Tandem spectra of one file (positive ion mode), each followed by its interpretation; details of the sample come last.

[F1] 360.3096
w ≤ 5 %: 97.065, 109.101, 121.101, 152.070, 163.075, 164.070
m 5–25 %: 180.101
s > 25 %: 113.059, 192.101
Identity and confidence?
The ion is best explained as C20H42NO4+. tR 7.0 min.
Annotated peaks: 113.059 C6H9O2+

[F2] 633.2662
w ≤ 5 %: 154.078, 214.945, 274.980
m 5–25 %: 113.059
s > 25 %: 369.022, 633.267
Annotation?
Not annotated. tR 6.9 min.

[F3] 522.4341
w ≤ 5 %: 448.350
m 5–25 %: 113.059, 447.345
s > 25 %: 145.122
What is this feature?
Likely formula C28H56O7 ([M+NH4]+, ion C28H60NO7+). tR 6.1 min.
Annotated peaks: 113.059 C6H9O2+; 145.122 C8H17O2+

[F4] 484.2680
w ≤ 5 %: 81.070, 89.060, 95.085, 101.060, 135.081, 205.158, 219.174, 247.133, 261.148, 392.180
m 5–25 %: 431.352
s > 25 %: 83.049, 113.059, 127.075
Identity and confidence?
Likely formula C28H34O6 ([M+NH4]+, ion C28H38NO6+). Class: Benzene and substituted derivatives. tR 6.2 min.
Annotated peaks: 83.049 C5H7O+; 113.059 C6H9O2+; 127.075 C7H11O2+; 247.133 C15H19O3+
Possible structures for C28H34O6 [M+NH4]+ (probability): C=C(C)C(=O)OCCOc1ccc(C(C)(C)c2ccc(OCCOC(=O)C(C)=CC)cc2)cc1 (in silico) 0.19; something else 0.81

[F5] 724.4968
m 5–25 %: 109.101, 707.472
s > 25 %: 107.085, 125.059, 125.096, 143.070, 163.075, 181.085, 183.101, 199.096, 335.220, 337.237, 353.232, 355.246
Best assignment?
Ion formula C40H70NO10+; adduct and structure open. tR 7.3 min.
Annotated peaks: 107.085 C8H11+; 109.101 C8H13+; 125.059 C7H9O2+; 125.096 C8H13O+; 143.070 C7H11O3+; 163.075 C10H11O2+; 181.085 C10H13O3+; 183.101 C10H15O3+; 199.096 C10H15O4+; 335.220 C20H31O4+; 337.237 C20H33O4+; 353.232 C20H33O5+; 355.246 C20H35O5+; 707.472 C40H67O10+ (loss of NH3)

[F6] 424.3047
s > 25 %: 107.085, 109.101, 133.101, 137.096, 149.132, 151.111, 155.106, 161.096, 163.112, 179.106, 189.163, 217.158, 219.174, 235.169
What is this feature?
Likely formula C24H38O5 ([M+NH4]+, ion C24H42NO5+). tR 6.4 min.
Annotated peaks: 107.085 C8H11+; 109.101 C8H13+; 133.101 C10H13+; 137.096 C9H13O+; 149.132 C11H17+; 151.111 C10H15O+; 155.106 C9H15O2+; 161.096 C11H13O+; 163.112 C11H15O+; 179.106 C11H15O2+; 189.163 C14H21+; 217.158 C15H21O+; 219.174 C15H23O+; 235.169 C15H23O2+

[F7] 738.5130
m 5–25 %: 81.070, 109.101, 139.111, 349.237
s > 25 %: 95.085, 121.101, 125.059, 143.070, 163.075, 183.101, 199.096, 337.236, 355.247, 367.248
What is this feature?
Ion formula C41H72NO10+; adduct and structure open. tR 7.5 min.
Annotated peaks: 81.070 C6H9+; 95.085 C7H11+; 109.101 C8H13+; 121.101 C9H13+; 125.059 C7H9O2+; 139.111 C9H15O+; 143.070 C7H11O3+; 163.075 C10H11O2+; 183.101 C10H15O3+; 199.096 C10H15O4+; 337.236 C20H33O4+; 349.237 C21H33O4+; 355.247 C20H35O5+; 367.248 C21H35O5+

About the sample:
Source: Homo sapiens
Mass spectrometer: Q Exactive
Method: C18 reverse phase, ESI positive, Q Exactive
Clinical group: no disease reported
Extract: methanol-water (1:1)
Material: tooth powder
Dataset: phase2 1000 teeth
Keywords: Teeth, Stains
Accession: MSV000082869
